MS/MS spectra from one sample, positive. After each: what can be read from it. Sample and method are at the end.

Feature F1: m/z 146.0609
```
64.9954 94
91.0557 84 C7H7+ (loss of C2HNO)
92.0599 91
101.0386 266 C8H5+ (loss of CH3NO)
102.0368 98
104.0511 135 C7H6N+ (loss of C2H2O)
105.0572 72
106.0271 76 C6H4NO+ (loss of C3H4)
117.0586 84
118.0679 119
119.0577 109
120.0487 61
128.0503 999 C9H6N+ (loss of H2O)
129.0465 123
129.9337 59
130.0434 103
133.0525 158
146.0589 182 C9H8NO+ precursor
```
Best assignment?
Composition C9H8NO+; not identified further. Observed at 2.9 min.

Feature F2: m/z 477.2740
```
110.0716 74 C5H8N3+
116.0723 238 C5H10NO2+
120.0813 73 C8H10N+
121.0623 57 C3H9N2O3+
136.0768 999 C8H10NO+
137.0794 168
143.1163 69
171.1505 618 C9H19N2O+
172.1548 53
187.1445 66 C9H19N2O2+
199.1458 385 C10H19N2O2+
200.1437 86 C14H18N+
215.1407 142 C10H19N2O3+
262.1125 67
279.1371 289 C14H19N2O4+
280.1387 68
362.2056 51 C19H28N3O4+
475.2006 61
```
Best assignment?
Ion C24H37N4O6+, likely [M+H]+ of C24H36N4O6; structure open. Observed at 3.2 min.
Candidates for C24H36N4O6 [M+H]+, with the chance of each: CC(C)C(N)C(=O)NC(C(=O)NC(Cc1ccc(O)cc1)C(=O)N1CCCC1C(=O)O)C(C)C (in silico), p=0.22 | not listed, p=0.78

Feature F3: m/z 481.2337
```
120.0814 999 C8H10N+
121.0883 151
130.0675 116
136.0759 265 C8H10NO+
150.0557 173 C8H8NO2+
159.1156 118 C12H15+
170.0632 121
201.1245 589 C9H17N2O3+
202.1300 150
217.0979 218 C12H13N2O2+
223.1071 132 C11H15N2O3+
229.1204 139
229.1538 230 C11H21N2O3+
235.1094 539 C12H15N2O3+
236.1113 115
263.1036 393 C13H15N2O4+
281.1307 142
317.1171 118
```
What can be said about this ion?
Ion C22H33N4O8+, likely [M+H]+ of C22H32N4O8; structure open. Observed at 3.5 min.
Candidates for C22H32N4O8 [M+H]+, with the chance of each: CCC(C)C(NC(=O)C(CO)NC(=O)C(Cc1ccccc1)NC(=O)C(N)CC(=O)O)C(=O)O, p=0.07 | CC(C)CC(NC(=O)C(CC(=O)O)NC(=O)C(N)Cc1ccccc1)C(=O)NC(CO)C(=O)O (in silico), p=0.04 | CC(C)CC(NC(=O)C(Cc1ccccc1)NC(=O)C(N)CC(=O)O)C(=O)NC(CO)C(=O)O (in silico), p=0.03 | not listed, p=0.86

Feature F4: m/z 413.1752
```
115.0551 62 C9H7+
133.0668 142 C9H9O+
144.0824 163 C10H10N+
146.0974 84 C10H12N+
164.0720 115 C9H10NO2+
172.0777 152 C11H10NO+
173.1072 76 C11H13N2+
176.0719 65 C10H10NO2+
190.0876 895 C11H12NO2+
191.0896 112
200.0698 62 C12H10NO2+
217.0980 157 C12H13N2O2+
218.0835 65 C12H12NO3+
235.1100 116
245.0943 388
247.1081 55 C13H15N2O3+
291.1002 999
292.1035 184
```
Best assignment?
Ion C22H25N2O6+, likely [M+H]+ of C22H24N2O6; structure open. Observed at 3.8 min.
Candidates for C22H24N2O6 [M+H]+, with the chance of each: O=C(O)CN1C(=O)C(NC(CC(O)c2ccccc2)C(=O)O)CCc2ccccc21 (in silico), p=0.21 | not listed, p=0.79

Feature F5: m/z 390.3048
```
145.1027 800 C11H13+
147.1182 226 C11H15+
149.1350 188
161.1342 190 C12H17+
171.1190 153 C13H15+
173.1354 243
185.1373 240
199.1505 242 C15H19+
201.1652 272 C15H21+
213.1672 277
245.1550 164 C16H21O2+
253.1964 172
309.2613 999 C23H33+ (loss of CH7NO3)
310.2616 188
337.2537 319 C24H33O+ (loss of 2 H2O + NH3)
355.2657 378 C24H35O2+ (loss of H2O + NH3)
356.2668 270
373.2808 194
```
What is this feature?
Composition C24H40NO3+; not identified further. Observed at 7.0 min.
Candidates, with the chance of each: CC(CCC(=O)O)C1CCC2C3=CCC4CCCCC4(C)C3CC(=O)C21C as [M+NH4]+ (in silico), p=0.07 | CC(CCC(=O)O)C1CCC2C3CCC4CC(N)CCC4(C)C3CC(=O)C12C as [M+H]+ (in silico), p=0.03 | not listed, p=0.90

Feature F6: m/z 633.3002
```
120.0835 232
166.0857 381 C9H12NO2+
168.1040 332 C9H14NO2+
180.0646 334
180.1031 452 C10H14NO2+
255.1522 269 C16H19N2O+
281.1285 232
285.1641 999
286.1637 189
299.1400 512 C17H19N2O3+
301.1578 249
311.1437 539
313.1571 188
347.1641 268
420.2326 227
446.2135 809
464.2230 746
465.2291 360
```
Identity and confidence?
Composition C34H41N4O8+; not identified further. Likely class: Tetrapyrroles and derivatives. Observed at 7.1 min.

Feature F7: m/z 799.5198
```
307.2270 33
355.2684 24
356.2687 23
371.2617 74 C24H35O3+
372.2646 30
373.2779 76 C24H37O3+
374.2770 21
389.2698 41
390.2662 26
391.2875 72
406.2996 26
411.2552 999
412.2584 262
413.2693 499
414.2727 108
431.2783 25
```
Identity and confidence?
Composition C48H72NaO8+; not identified further. Likely class: Steroids and steroid derivatives. Observed at 8.0 min.

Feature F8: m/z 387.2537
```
105.0718 167 C8H9+
145.1019 406 C11H13+
147.1181 450 C11H15+
157.1000 186 C12H13+
159.1171 192 C12H15+
161.1321 180 C12H17+
185.1313 158 C14H17+
199.1494 228 C15H19+
213.1620 293 C16H21+
307.2450 157 C23H31+ (loss of CH4O4)
309.2570 156 C23H33+ (loss of CH2O4)
325.2544 526 C23H33O+ (loss of CH2O3)
326.2555 116
335.2371 178
353.2464 148
354.2544 126
355.2657 119
387.2505 999 C24H35O4+ precursor
```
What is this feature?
Composition C24H35O4+; not identified further. Likely class: Steroids and steroid derivatives. Observed at 8.2 min.

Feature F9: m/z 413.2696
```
105.0713 42 C8H9+
107.0866 58 C8H11+
119.0856 209 C9H11+
133.1020 45 C10H13+
135.1176 39 C10H15+
145.1024 44 C11H13+
147.1179 43 C11H15+
159.1162 48
161.1322 67
171.1163 43
185.1320 43
199.1476 37
261.1852 73
337.2543 70
355.2648 151
356.2704 50
357.2795 85
413.2687 999 C24H38NaO4+ precursor
```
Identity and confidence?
Ion C24H38NaO4+, likely [M+Na]+ of C24H38O4; structure open. Observed at 8.4 min.
Candidates for C24H38O4 [M+Na]+, with the chance of each: 12-Ketolithocholic acid, CC(CCC(=O)O)C1CCC2C3CCC4CC(O)CCC4(C)C3CC(=O)C12C, p=0.16 | 7alpha-hydroxy-3-oxo-5beta-cholan-24-oate, CC(CCC(=O)O)C1CCC2C3C(O)CC4CC(=O)CCC4(C)C3CCC12C, p=0.08 | 7alpha,12alpha-Dihydroxy-5beta-chol-2-en-24-oic Acid, CC(CCC(=O)O)C1CCC2C3C(O)CC4CC=CCC4(C)C3CC(O)C12C, p=0.05 | not listed, p=0.71

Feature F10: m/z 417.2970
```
105.0697 136 C8H9+
106.0503 428 C3H8NO3+
107.0872 296 C8H11+
116.0353 227 C4H6NO3+
119.0862 528 C9H11+
121.1018 282 C9H13+
135.0811 139 C9H11O+
135.1170 205 C10H15+
145.0623 999 C5H9N2O3+
161.0939 133 C6H13N2O3+
163.0721 216 C5H11N2O4+
163.1511 254
237.2207 577 C16H29O+
255.2062 139 C14H27N2O2+
266.2480 333 C17H32NO+
267.2544 148
312.2538 167 C18H34NO3+
415.2816 222
```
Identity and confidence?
Ion C21H41N2O6+, likely [M+H]+ of C21H40N2O6; structure open. Observed at 8.9 min.
Candidates for C21H40N2O6 [M+H]+, with the chance of each: CCCCCCCCCCCCCC(O)CC(=O)NCC(=O)NC(CO)C(=O)O (in silico), p=0.13 | CC(C)CCCCCCCCCCC(O)CC(=O)NCC(=O)NC(CO)C(=O)O (in silico), p=0.07 | not listed, p=0.80

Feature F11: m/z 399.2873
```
95.0834 245
133.1017 303 C10H13+
135.0809 439 C9H11O+
135.1168 458 C10H15+
145.0606 234 C5H9N2O3+
145.1004 322 C11H13+
147.1163 322 C11H15+
149.1298 236 C6H17N2O2+
157.1028 222 C12H13+
161.0946 245
175.1115 999 C12H15O+
175.1468 361 C13H19+
189.1301 347 C13H17O+
201.1273 234 C14H17O+
215.1738 230 C11H23N2O2+
217.1969 330 C16H25+
357.2786 405 C19H37N2O4+ (loss of C2H2O)
363.2721 238
```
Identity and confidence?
Composition C21H39N2O5+; not identified further. Another ion of the same compound would help confirm this. Observed at 8.9 min.

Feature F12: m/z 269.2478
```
91.0532 209 C7H7+
93.0707 491 C7H9+
94.0735 129
95.0868 810 C7H11+
96.0882 184
97.0661 145 C6H9O+
105.0717 250 C8H9+
107.0869 742 C8H11+
109.1013 462 C8H13+
110.1033 125
121.1005 999 C9H13+
122.1080 235
123.1149 169
135.1166 901 C10H15+
137.1339 182 C10H17+
149.1339 629
163.1470 174
251.2363 245 C17H31O+ (loss of H2O)
```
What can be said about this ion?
Composition C17H33O2+; not identified further. Observed at 9.1 min.

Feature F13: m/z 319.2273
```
91.0548 440 C7H7+
105.0719 630 C8H9+
107.0867 569 C8H11+
109.1021 395 C8H13+
119.0856 815 C9H11+
121.1017 388 C9H13+
133.1007 999 C10H13+
135.1162 417 C10H15+
145.1007 691 C11H13+
147.0788 359
147.1151 459
149.0974 314 C10H13O+
149.1319 738 C11H17+
159.1165 659 C12H15+
161.1331 477 C12H17+
165.0926 316 C10H13O2+
189.1293 772 C13H17O+
213.1633 548 C16H21+
```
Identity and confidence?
Composition C20H31O3+; not identified further. Observed at 9.1 min.

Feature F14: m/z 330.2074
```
98.0594 80 C5H8NO+
103.0548 39
126.0907 46 C7H12NO+
131.0516 129
133.0665 29
135.0439 999 C8H7O2+
135.1187 37
136.0476 88
140.1050 45
145.0644 32
159.0844 44
161.0581 74
163.0789 37
175.0738 35
177.0877 37
208.1695 64 C13H22NO+
285.1803 30
330.2058 156 C20H28NO3+ precursor
```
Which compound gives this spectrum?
Composition C20H28NO3+; not identified further. Observed at 9.2 min.

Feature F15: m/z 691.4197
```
107.0843 54
121.0969 47
123.0441 144 C7H7O2+
132.0831 58
155.0689 44
156.0717 51
180.1051 55
215.1343 55
217.1589 47
257.1506 823 C15H22NaO2+
258.1535 204
275.1618 88
343.2257 73
357.2045 999
358.2077 184
359.2166 516 C20H32NaO4+
360.2219 206
362.1725 46
```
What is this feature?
Composition C40H60NaO8+; not identified further. Observed at 9.2 min.

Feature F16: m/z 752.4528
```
149.0957 50 C10H13O+
155.0706 50 C8H11O3+
162.0206 124
165.0909 332 C10H13O2+
179.0484 534
179.1067 55 C11H15O2+
180.0478 70 C9H10NOS+
181.0485 77
233.0581 191
291.0662 54
308.0916 999
309.0923 191
310.0904 112
359.2233 55
417.2618 64
419.2713 54
427.3600 84
752.4453 68 C39H66N3O9S+ precursor
```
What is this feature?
Ion C39H66N3O9S+, likely [M+H]+ of C39H65N3O9S; structure open. Observed at 9.2 min.

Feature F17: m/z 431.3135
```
106.0502 318 C3H8NO3+
116.0361 298 C4H6NO3+
121.1014 189 C9H13+
135.1166 272 C10H15+
137.0601 217 C8H9O2+
145.0606 999 C5H9N2O3+
149.0957 249 C10H13O+
149.1311 193 C11H17+
159.1171 266 C12H15+
163.0708 286 C5H11N2O4+
177.0919 435 C11H13O2+
189.1269 205 C13H17O+
233.2278 175 C17H29+
251.2337 228
280.2660 466 C18H34NO+
281.2645 186
298.2770 208 C18H36NO2+
326.2732 176 C19H36NO3+
```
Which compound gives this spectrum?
Ion C22H43N2O6+, likely [M+H]+ of C22H42N2O6; structure open. Observed at 9.3 min.
Candidates for C22H42N2O6 [M+H]+, with the chance of each: N-3-hydroxy-13-methyl-hexadecanoyl glycyl-serine, CC(C)CCCCCCCCCCCC(O)CC(=O)NCC(=O)NC(CO)C(=O)O, p=0.30 | CCCCCCCCCCCCCCC(O)CC(=O)NCC(=O)NC(CO)C(=O)O (in silico), p=0.05 | not listed, p=0.65

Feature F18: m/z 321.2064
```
103.0540 100 C8H7+
105.0686 87 C8H9+
109.1033 69 C8H13+
117.0714 85 C9H9+
119.0855 85 C9H11+
122.0358 119
131.0490 185 C9H7O+
133.1009 95 C10H13+
137.0598 999 C8H9O2+
138.0624 112
145.0642 80 C10H9O+
147.1172 45 C11H15+
149.1339 47 C11H17+
158.1059 50
161.1334 48 C12H17+
163.0751 334 C10H11O2+
177.0904 74 C11H13O2+
303.2290 56
```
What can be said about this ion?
Composition C19H29O4+; not identified further. Observed at 9.3 min.

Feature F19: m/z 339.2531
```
105.0721 541 C8H9+
109.1019 449 C8H13+
119.0854 498 C9H11+
121.1013 387 C9H13+
131.0834 376
135.1160 467 C10H15+
147.1178 635 C11H15+
149.1300 478
159.1143 365
161.1308 462
165.1252 382
173.1309 380 C13H17+
175.1489 561 C13H19+
187.1485 401
191.1417 470 C13H19O+
205.1597 465 C14H21O+
221.1540 494 C14H21O2+
303.2309 999 C20H31O2+ (loss of 2 H2O)
```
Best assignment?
Composition C20H35O4+; not identified further. Observed at 9.4 min.

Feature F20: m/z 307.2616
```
95.0853 586 C7H11+
105.0690 238 C8H9+
107.0855 999 C8H11+
109.1022 459 C8H13+
119.0868 198 C9H11+
121.1019 627 C9H13+
123.1177 200 C9H15+
133.0987 192
135.1187 231 C10H15+
149.1324 416 C11H17+
150.1315 268
159.1145 324
161.1324 457 C12H17+
163.1488 720 C12H19+
175.1483 385 C13H19+
189.1611 281
231.2106 314 C17H27+ (loss of C3H8O2)
305.2502 211
```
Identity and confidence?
Composition C20H35O2+; not identified further. Observed at 9.7 min.

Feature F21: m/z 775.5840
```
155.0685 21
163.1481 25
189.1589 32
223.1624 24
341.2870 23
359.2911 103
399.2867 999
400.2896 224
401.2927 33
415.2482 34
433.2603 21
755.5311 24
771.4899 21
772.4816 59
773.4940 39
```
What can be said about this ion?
Composition C48H80NaO6+; not identified further. Likely class: Steroids and steroid derivatives. Observed at 10.0 min.

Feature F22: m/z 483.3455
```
121.1036 280
135.1183 307 C10H15+
145.1018 184 C11H13+
147.1168 171 C11H15+
149.1307 174
159.1144 215
161.1327 281 C12H17+
173.1316 799 C13H17+
187.1471 999 C14H19+
189.1607 250
191.1777 753 C14H23+
203.1782 326 C15H23+
205.1931 179
215.1783 192 C16H23+
233.1521 513 C15H21O2+
247.1671 800 C16H23O2+
481.3570 179
483.3427 218 C31H47O4+ precursor
```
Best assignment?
Composition C31H47O4+; not identified further. Likely class: Prenol lipids. Observed at 10.1 min.

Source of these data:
Organism or sample type: Homo sapiens
Instrument: maXis
Study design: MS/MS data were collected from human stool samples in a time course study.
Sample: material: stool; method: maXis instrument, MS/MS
Project: Human Stool Study from Human Stool
Accession: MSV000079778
